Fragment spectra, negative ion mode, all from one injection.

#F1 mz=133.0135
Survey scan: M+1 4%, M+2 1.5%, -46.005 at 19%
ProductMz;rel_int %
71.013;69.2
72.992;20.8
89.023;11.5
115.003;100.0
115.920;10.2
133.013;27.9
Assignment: The ion is C4H5O5-. RT = 168 s CE 57.
Peaks:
- 133.013: precursor
- 115.003: C4H3O4- (loss of H2O)
- 89.023: C3H5O3- (loss of CO2)
- 72.992: C2HO3- (loss of C2H4O2)
- 71.013: C3H3O2- (loss of CH2O3)

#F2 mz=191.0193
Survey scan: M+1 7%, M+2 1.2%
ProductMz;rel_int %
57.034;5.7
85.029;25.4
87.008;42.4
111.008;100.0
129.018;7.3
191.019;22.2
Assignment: Level 2: Citric acid | C6H8O7 | [M-H]- | O=C(O)CC(O)(CC(=O)O)C(=O)O. RT = 172 s CE 57.
Peaks:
- 191.019: precursor
- 129.018: C5H5O4- (loss of CH2O3)
- 111.008: C5H3O3- (loss of CH4O4)
- 87.008: C3H3O3- (loss of C3H4O4)
- 85.029: C4H5O2- (loss of C2H2O5)
- 57.034: C3H5O- (loss of C3H2O6)

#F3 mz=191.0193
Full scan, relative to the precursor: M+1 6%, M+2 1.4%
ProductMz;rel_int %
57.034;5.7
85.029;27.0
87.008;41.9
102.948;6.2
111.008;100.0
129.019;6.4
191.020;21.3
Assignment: Neutral formula C6H8O7 ([M-H]-); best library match Citric acid, SMILES O=C(O)CC(O)(CC(=O)O)C(=O)O. RT = 196 s CE 57.
Peaks:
- 191.020: precursor
- 129.019: C5H5O4- (loss of CH2O3)
- 111.008: C5H3O3- (loss of CH4O4)
- 87.008: C3H3O3- (loss of C3H4O4)
- 85.029: C4H5O2- (loss of C2H2O5)
- 57.034: C3H5O- (loss of C3H2O6)

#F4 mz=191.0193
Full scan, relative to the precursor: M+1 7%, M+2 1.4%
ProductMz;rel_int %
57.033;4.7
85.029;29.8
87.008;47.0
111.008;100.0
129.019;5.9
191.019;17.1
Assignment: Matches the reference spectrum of Citric acid. Formula C6H8O7, ion [M-H]-, structure O=C(O)CC(O)(CC(=O)O)C(=O)O. Compound class: Carboxylic acids and derivatives. RT = 163 s CE 57.
Peaks:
- 191.019: precursor
- 129.019: C5H5O4- (loss of CH2O3)
- 111.008: C5H3O3- (loss of CH4O4)
- 87.008: C3H3O3- (loss of C3H4O4)
- 85.029: C4H5O2- (loss of C2H2O5)
- 57.033: C3H5O- (loss of C3H2O6)

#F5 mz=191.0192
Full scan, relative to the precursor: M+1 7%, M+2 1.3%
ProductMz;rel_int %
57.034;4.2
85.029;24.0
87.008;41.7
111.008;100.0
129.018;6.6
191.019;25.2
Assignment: C6H8O7, seen as [M-H]-. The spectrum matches Citric acid, O=C(O)CC(O)(CC(=O)O)C(=O)O (MSI level 2). (Organic acids and derivatives / Carboxylic acids and derivatives). RT = 192 s CE 57.
Peaks:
- 191.019: precursor
- 129.018: C5H5O4- (loss of CH2O3)
- 111.008: C5H3O3- (loss of CH4O4)
- 87.008: C3H3O3- (loss of C3H4O4)
- 85.029: C4H5O2- (loss of C2H2O5)
- 57.034: C3H5O- (loss of C3H2O6)

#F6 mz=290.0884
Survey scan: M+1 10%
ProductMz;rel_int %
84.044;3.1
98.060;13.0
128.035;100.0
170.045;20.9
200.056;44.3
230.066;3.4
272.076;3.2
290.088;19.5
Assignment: Likely formula C11H17NO8 ([M-H]-, ion C11H16NO8-). RT = 165 s CE 57.
Peaks:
- 290.088: precursor
- 200.056: C8H10NO5- (loss of C3H6O3)
- 170.045: C7H8NO4- (loss of C4H8O4)
- 128.035: C5H6NO3- (loss of C6H10O5)
- 98.060: C5H8NO- (loss of C6H8O7)
Candidates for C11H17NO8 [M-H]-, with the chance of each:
- N-Fructosyl pyroglutamate, O=C(O)C1CCC(=O)N1CC1(O)OC(CO)C(O)C1O, p=0.30
- O=C(O)C1CCC(=O)N1CC1(O)OCC(O)C(O)C1O, p=0.17
- O=C(CN1C(=O)CCC1C(=O)O)C(O)C(O)C(O)CO, p=0.05
- none of these, p=0.48

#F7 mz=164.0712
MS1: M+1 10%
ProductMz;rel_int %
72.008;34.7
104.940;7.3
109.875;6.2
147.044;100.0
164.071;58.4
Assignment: Likely formula C9H11NO2 ([M-H]-, ion C9H10NO2-). RT = 193 s CE 57.
Peaks:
- 164.071: precursor
- 147.044: C9H7O2- (loss of NH3)
- 72.008: C2H2NO2- (loss of C7H8)
Candidates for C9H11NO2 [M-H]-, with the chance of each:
- Phenylalanine, NC(Cc1ccccc1)C(=O)O, p=0.36
- none of these, p=0.64

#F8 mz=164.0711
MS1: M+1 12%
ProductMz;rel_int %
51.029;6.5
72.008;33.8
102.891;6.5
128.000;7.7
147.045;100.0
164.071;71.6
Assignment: Likely formula C9H11NO2 ([M-H]-, ion C9H10NO2-). RT = 180 s CE 57.
Peaks:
- 164.071: precursor
- 147.045: C9H7O2- (loss of NH3)
- 72.008: C2H2NO2- (loss of C7H8)
Candidates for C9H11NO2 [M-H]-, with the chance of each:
- Phenylalanine, NC(Cc1ccccc1)C(=O)O, p=0.10
- none of these, p=0.90

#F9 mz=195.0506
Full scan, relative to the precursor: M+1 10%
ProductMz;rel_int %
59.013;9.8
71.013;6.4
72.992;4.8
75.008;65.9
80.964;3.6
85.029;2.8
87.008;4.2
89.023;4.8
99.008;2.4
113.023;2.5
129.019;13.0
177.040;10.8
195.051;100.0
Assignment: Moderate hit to Gluconic acid, O=C(O)C(O)C(O)C(O)C(O)CO; C6H12O7 as [M-H]-. The formula is firmer than the structure. Stereochemistry is not determined. Class: Organic oxygen compounds / Organooxygen compounds. RT = 166 s CE 57.
Peaks:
- 195.051: precursor
- 177.040: C6H9O6- (loss of H2O)
- 129.019: C5H5O4- (loss of CH6O3)
- 99.008: C4H3O3- (loss of C2H8O4)
- 89.023: C3H5O3- (loss of C3H6O4)
- 87.008: C3H3O3- (loss of C3H8O4)
- 85.029: C4H5O2- (loss of C2H6O5)
- 75.008: C2H3O3- (loss of C4H8O4)
- 72.992: C2HO3- (loss of C4H10O4)
- 71.013: C3H3O2- (loss of C3H8O5)
- 59.013: C2H3O2- (loss of C4H8O5)

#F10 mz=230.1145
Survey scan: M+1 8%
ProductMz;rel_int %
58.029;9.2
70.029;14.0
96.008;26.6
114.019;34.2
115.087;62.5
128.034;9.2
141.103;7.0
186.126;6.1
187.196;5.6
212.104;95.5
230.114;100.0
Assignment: The ion is C9H16N3O4-. Class: Carboxylic acids and derivatives. RT = 167 s CE 57.
Peaks:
- 230.114: precursor
- 212.104: C9H14N3O3- (loss of H2O)
- 141.103: C7H13N2O- (loss of C2H3NO3)
- 128.034: C5H6NO3- (loss of C4H10N2O)
- 115.087: C5H11N2O- (loss of C4H5NO3)
- 114.019: C4H4NO3- (loss of C5H12N2O)
- 96.008: C4H2NO2- (loss of C5H14N2O2)
- 70.029: C3H4NO- (loss of C6H12N2O3)
- 58.029: C2H4NO- (loss of C7H12N2O3)

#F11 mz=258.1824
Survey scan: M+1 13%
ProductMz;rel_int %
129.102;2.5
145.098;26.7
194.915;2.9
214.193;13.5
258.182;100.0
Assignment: Likely formula C12H25N3O3 ([M-H]-, ion C12H24N3O3-). Class: Carboxylic acids and derivatives. RT = 172 s CE 57.
Peaks:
- 258.182: precursor
- 214.193: C11H24N3O- (loss of CO2)
- 145.098: C6H13N2O2- (loss of C6H11NO)
- 129.102: C6H13N2O- (loss of C6H11NO2)
Candidates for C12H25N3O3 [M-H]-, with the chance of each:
- isoleucyl-lysine, CCC(C)C(N)C(=O)NC(CCCCN)C(=O)O, p=0.19
- leucyllysine, CC(C)CC(N)C(=O)NC(CCCCN)C(=O)O, p=0.12
- 2-amino-6-(6-aminohexanoylamino)hexanoic acid, NCCCCCC(=O)NCCCCC(N)C(=O)O, p=0.04
- none of these, p=0.65

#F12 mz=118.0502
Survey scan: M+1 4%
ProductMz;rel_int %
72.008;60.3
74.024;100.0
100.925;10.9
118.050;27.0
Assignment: Best structure, with high confidence: threonine, CC(O)C(N)C(=O)O (C4H9NO3, [M-H]-). Class: Carboxylic acids and derivatives. RT = 166 s CE 57.
Peaks:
- 118.050: precursor
- 74.024: C2H4NO2- glycinate
- 72.008: C2H2NO2- (loss of C2H6O)
Candidates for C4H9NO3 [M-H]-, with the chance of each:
- threonine, CC(O)C(N)C(=O)O, p=0.93
- none of these, p=0.07

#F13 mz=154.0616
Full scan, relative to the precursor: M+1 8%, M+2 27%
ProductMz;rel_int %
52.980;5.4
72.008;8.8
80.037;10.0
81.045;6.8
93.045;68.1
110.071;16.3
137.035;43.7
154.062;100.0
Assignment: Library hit: histidine; C6H9N3O2; [M-H]-; NC(Cc1cnc[nH]1)C(=O)O. Class: Organic acids and derivatives / Carboxylic acids and derivatives. RT = 180 s CE 57.
Peaks:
- 154.062: precursor
- 137.035: C6H5N2O2- (loss of NH3)
- 110.071: C5H8N3- (loss of CO2)
- 93.045: C5H5N2- (loss of CH3NO2)
- 81.045: C4H5N2- (loss of C2H3NO2)

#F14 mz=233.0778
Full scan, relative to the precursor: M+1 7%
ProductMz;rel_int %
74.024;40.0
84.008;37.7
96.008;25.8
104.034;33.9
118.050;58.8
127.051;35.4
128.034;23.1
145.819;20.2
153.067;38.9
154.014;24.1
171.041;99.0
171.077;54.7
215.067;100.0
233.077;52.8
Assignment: Likely formula C8H14N2O6 ([M-H]-, ion C8H13N2O6-). Class: Carboxylic acids and derivatives. RT = 178 s CE 57.
Peaks:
- 233.077: precursor
- 215.067: C8H11N2O5- (loss of H2O)
- 171.077: C7H11N2O3- (loss of CH2O3)
- 171.041: C6H7N2O4- (loss of C2H6O2)
- 154.014: C6H4NO4- (loss of C2H9NO2)
- 153.067: C7H9N2O2- (loss of CH4O4)
- 128.034: C5H6NO3- (loss of C3H7NO3)
- 127.051: C5H7N2O2- (loss of C3H6O4)
- 118.050: C4H8NO3- (loss of C4H5NO3)
- 104.034: C3H6NO3- (loss of C5H7NO3)
- 96.008: C4H2NO2- (loss of C4H11NO4)
- 84.008: C3H2NO2- (loss of C5H11NO4)
- 74.024: C2H4NO2- (loss of C6H9NO4)
Candidates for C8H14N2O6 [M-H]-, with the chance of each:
- aspartylthreonine, CC(O)C(NC(=O)C(N)CC(=O)O)C(=O)O, p=0.35
- H-glu-ser-oh, NC(CCC(=O)O)C(=O)NC(CO)C(=O)O, p=0.04
- beta-aspartyl-threonine, CC(O)C(NC(=O)CC(N)C(=O)O)C(=O)O, p=0.03
- none of these, p=0.58

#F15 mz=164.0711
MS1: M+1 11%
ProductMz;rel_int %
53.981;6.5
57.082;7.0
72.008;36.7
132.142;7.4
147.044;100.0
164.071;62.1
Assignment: Likely formula C9H11NO2 ([M-H]-, ion C9H10NO2-). RT = 189 s CE 57.
Peaks:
- 164.071: precursor
- 147.044: C9H7O2- (loss of NH3)
- 72.008: C2H2NO2- (loss of C7H8)
Candidates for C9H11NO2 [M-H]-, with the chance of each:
- Phenylalanine, NC(Cc1ccccc1)C(=O)O, p=0.38
- none of these, p=0.62

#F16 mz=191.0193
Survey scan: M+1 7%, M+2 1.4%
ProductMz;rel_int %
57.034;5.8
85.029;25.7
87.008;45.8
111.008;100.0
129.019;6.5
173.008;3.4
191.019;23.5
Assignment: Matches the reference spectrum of Citric acid. Formula C6H8O7, ion [M-H]-, structure O=C(O)CC(O)(CC(=O)O)C(=O)O. RT = 176 s CE 57.
Peaks:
- 191.019: precursor
- 173.008: C6H5O6- (loss of H2O)
- 129.019: C5H5O4- (loss of CH2O3)
- 111.008: C5H3O3- (loss of CH4O4)
- 87.008: C3H3O3- (loss of C3H4O4)
- 85.029: C4H5O2- (loss of C2H2O5)
- 57.034: C3H5O- (loss of C3H2O6)

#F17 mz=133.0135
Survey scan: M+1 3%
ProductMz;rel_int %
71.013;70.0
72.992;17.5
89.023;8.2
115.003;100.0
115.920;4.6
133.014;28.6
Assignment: The ion is C4H5O5-. RT = 159 s CE 57.
Peaks:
- 133.014: precursor
- 115.003: C4H3O4- (loss of H2O)
- 89.023: C3H5O3- (loss of CO2)
- 72.992: C2HO3- (loss of C2H4O2)
- 71.013: C3H3O2- (loss of CH2O3)

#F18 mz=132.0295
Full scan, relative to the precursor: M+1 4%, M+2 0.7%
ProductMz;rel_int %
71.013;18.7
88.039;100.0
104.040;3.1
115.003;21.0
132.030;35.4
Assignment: The ion is C4H6NO4-. Class: Carboxylic acids and derivatives. May be an in-source fragment. RT = 178 s CE 57.
Peaks:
- 132.030: precursor
- 115.003: C4H3O4- (loss of NH3)
- 88.039: C3H6NO2- (loss of CO2)
- 71.013: C3H3O2- (loss of CH3NO2)

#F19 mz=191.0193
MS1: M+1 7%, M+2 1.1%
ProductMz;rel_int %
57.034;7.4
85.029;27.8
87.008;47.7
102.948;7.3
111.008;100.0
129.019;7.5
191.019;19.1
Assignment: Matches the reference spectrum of Citric acid. Formula C6H8O7, ion [M-H]-, structure O=C(O)CC(O)(CC(=O)O)C(=O)O. RT = 200 s CE 57.
Peaks:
- 191.019: precursor
- 129.019: C5H5O4- (loss of CH2O3)
- 111.008: C5H3O3- (loss of CH4O4)
- 87.008: C3H3O3- (loss of C3H4O4)
- 85.029: C4H5O2- (loss of C2H2O5)
- 57.034: C3H5O- (loss of C3H2O6)

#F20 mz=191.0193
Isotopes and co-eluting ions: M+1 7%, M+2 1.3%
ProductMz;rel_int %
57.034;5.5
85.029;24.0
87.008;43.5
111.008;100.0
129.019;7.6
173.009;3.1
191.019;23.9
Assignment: [M-H]- of Citric acid (C6H8O7); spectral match. O=C(O)CC(O)(CC(=O)O)C(=O)O. Belongs to Carboxylic acids and derivatives. RT = 168 s CE 57.
Peaks:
- 191.019: precursor
- 173.009: C6H5O6- (loss of H2O)
- 129.019: C5H5O4- (loss of CH2O3)
- 111.008: C5H3O3- (loss of CH4O4)
- 87.008: C3H3O3- (loss of C3H4O4)
- 85.029: C4H5O2- (loss of C2H2O5)
- 57.034: C3H5O- (loss of C3H2O6)

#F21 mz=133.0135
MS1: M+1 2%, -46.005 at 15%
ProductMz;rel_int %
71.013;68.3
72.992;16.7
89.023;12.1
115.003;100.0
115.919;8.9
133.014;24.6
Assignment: The ion is C4H5O5-. RT = 164 s CE 57.
Peaks:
- 133.014: precursor
- 115.003: C4H3O4- (loss of H2O)
- 89.023: C3H5O3- (loss of CO2)
- 72.992: C2HO3- (loss of C2H4O2)
- 71.013: C3H3O2- (loss of CH2O3)

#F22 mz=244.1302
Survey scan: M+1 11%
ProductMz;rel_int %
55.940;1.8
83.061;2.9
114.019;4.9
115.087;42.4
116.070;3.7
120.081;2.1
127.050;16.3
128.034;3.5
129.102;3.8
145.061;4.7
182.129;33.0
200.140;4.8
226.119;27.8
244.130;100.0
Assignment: The ion is C10H18N3O4-. RT = 164 s CE 57.
Peaks:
- 244.130: precursor
- 226.119: C10H16N3O3- (loss of H2O)
- 200.140: C9H18N3O2- (loss of CO2)
- 182.129: C9H16N3O- (loss of CH2O3)
- 145.061: C5H9N2O3- (loss of C5H9NO)
- 129.102: C6H13N2O- (loss of C4H5NO3)
- 128.034: C5H6NO3- (loss of C5H12N2O)
- 127.050: C5H7N2O2- (loss of C5H11NO2)
- 120.081: C8H10N- (loss of C2H8N2O4)
- 116.070: C5H10NO2- (loss of C5H8N2O2)
- 115.087: C5H11N2O- (loss of C5H7NO3)
- 114.019: C4H4NO3- (loss of C6H14N2O)
- 83.061: C4H7N2- (loss of C6H11NO4)

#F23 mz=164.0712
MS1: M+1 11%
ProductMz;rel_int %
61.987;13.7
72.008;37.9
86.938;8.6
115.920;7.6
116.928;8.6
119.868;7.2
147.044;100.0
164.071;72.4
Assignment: The ion is C9H10NO2-. Class: Carboxylic acids and derivatives. RT = 210 s CE 57.
Peaks:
- 164.071: precursor
- 147.044: C9H7O2- (loss of NH3)
- 72.008: C2H2NO2- (loss of C7H8)

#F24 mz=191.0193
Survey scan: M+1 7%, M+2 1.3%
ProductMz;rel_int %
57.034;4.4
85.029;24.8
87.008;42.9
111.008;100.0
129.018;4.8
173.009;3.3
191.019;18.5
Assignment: [M-H]- of Citric acid (C6H8O7); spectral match. O=C(O)CC(O)(CC(=O)O)C(=O)O. Belongs to Organic acids and derivatives / Carboxylic acids and derivatives. RT = 185 s CE 57.
Peaks:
- 191.019: precursor
- 173.009: C6H5O6- (loss of H2O)
- 129.018: C5H5O4- (loss of CH2O3)
- 111.008: C5H3O3- (loss of CH4O4)
- 87.008: C3H3O3- (loss of C3H4O4)
- 85.029: C4H5O2- (loss of C2H2O5)
- 57.034: C3H5O- (loss of C3H2O6)

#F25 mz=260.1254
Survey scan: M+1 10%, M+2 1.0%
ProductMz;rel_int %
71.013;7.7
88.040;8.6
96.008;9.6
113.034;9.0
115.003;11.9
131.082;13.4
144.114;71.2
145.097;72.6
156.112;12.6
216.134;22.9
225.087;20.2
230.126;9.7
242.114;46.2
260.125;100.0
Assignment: Likely formula C10H19N3O5 ([M-H]-, ion C10H18N3O5-). Class: Carboxylic acids and derivatives. RT = 182 s CE 57.
Peaks:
- 260.125: precursor
- 242.114: C10H16N3O4- (loss of H2O)
- 225.087: C10H13N2O4- (loss of H2O + NH3)
- 216.134: C9H18N3O3- (loss of CO2)
- 156.112: C7H14N3O- (loss of C3H4O4)
- 145.097: C6H13N2O2- (loss of C4H5NO3)
- 144.114: C6H14N3O- (loss of C4H4O4)
- 131.082: C5H11N2O2- (loss of C5H7NO3)
- 115.003: C4H3O4- (loss of C6H15N3O)
- 113.034: C4H5N2O2- (loss of C6H13NO3)
- 96.008: C4H2NO2- (loss of C6H16N2O3)
- 88.040: C3H6NO2- (loss of C7H12N2O3)
- 71.013: C3H3O2- (loss of C7H15N3O3)
Candidates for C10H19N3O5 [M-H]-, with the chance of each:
- Alpha-Aspartyl-lysine, NCCCCC(NC(=O)C(N)CC(=O)O)C(=O)O, p=0.30
- H-Lys-Asp-OH, NCCCCC(N)C(=O)NC(CC(=O)O)C(=O)O, p=0.06
- NC(CCCCNC(=O)C(N)CC(=O)O)C(=O)O, p=0.05
- none of these, p=0.59

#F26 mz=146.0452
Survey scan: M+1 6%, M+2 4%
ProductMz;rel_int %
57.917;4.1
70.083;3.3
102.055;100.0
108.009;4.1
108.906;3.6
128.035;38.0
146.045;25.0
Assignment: The ion is C5H8NO4-. May be an in-source fragment. RT = 173 s CE 57.
Peaks:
- 146.045: precursor
- 128.035: C5H6NO3- (loss of H2O)
- 102.055: C4H8NO2- (loss of CO2)

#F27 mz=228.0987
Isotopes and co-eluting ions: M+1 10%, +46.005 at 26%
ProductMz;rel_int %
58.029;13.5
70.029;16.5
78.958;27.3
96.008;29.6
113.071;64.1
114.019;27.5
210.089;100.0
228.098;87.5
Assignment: The ion is C9H14N3O4-. RT = 171 s CE 57.
Peaks:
- 228.098: precursor
- 210.089: C9H12N3O3- (loss of H2O)
- 114.019: C4H4NO3- (loss of C5H10N2O)
- 113.071: C5H9N2O- (loss of C4H5NO3)
- 96.008: C4H2NO2- (loss of C5H12N2O2)
- 70.029: C3H4NO- (loss of C6H10N2O3)
- 58.029: C2H4NO- (loss of C7H10N2O3)

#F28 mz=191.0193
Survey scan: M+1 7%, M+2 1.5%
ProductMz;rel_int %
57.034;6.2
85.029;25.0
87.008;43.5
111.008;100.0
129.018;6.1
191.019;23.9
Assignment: Neutral formula C6H8O7 ([M-H]-); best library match Citric acid, SMILES O=C(O)CC(O)(CC(=O)O)C(=O)O. Class: Carboxylic acids and derivatives. RT = 181 s CE 57.
Peaks:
- 191.019: precursor
- 129.018: C5H5O4- (loss of CH2O3)
- 111.008: C5H3O3- (loss of CH4O4)
- 87.008: C3H3O3- (loss of C3H4O4)
- 85.029: C4H5O2- (loss of C2H2O5)
- 57.034: C3H5O- (loss of C3H2O6)

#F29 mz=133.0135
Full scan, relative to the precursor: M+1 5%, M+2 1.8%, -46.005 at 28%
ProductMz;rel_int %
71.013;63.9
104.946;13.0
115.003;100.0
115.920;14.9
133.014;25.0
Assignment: The ion is C4H5O5-. RT = 180 s CE 57.
Peaks:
- 133.014: precursor
- 115.003: C4H3O4- (loss of H2O)
- 71.013: C3H3O2- (loss of CH2O3)

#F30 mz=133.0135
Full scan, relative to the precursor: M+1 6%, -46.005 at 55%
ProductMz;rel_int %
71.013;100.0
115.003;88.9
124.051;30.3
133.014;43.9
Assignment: The ion is C4H5O5-. RT = 185 s CE 57.
Peaks:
- 133.014: precursor
- 115.003: C4H3O4- (loss of H2O)
- 71.013: C3H3O2- (loss of CH2O3)

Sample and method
Instrument: Thermo Q Exactive HF hybrid Orbitrap
Preparation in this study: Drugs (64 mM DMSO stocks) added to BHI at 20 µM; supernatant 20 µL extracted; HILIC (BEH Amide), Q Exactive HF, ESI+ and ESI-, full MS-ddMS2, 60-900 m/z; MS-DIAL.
Treatment: Vesamicolhydrochloride
Dose: 20 µM
Material: bacterial growth medium
Medium: Brain Heart Infusion
Run type: medium control
Project: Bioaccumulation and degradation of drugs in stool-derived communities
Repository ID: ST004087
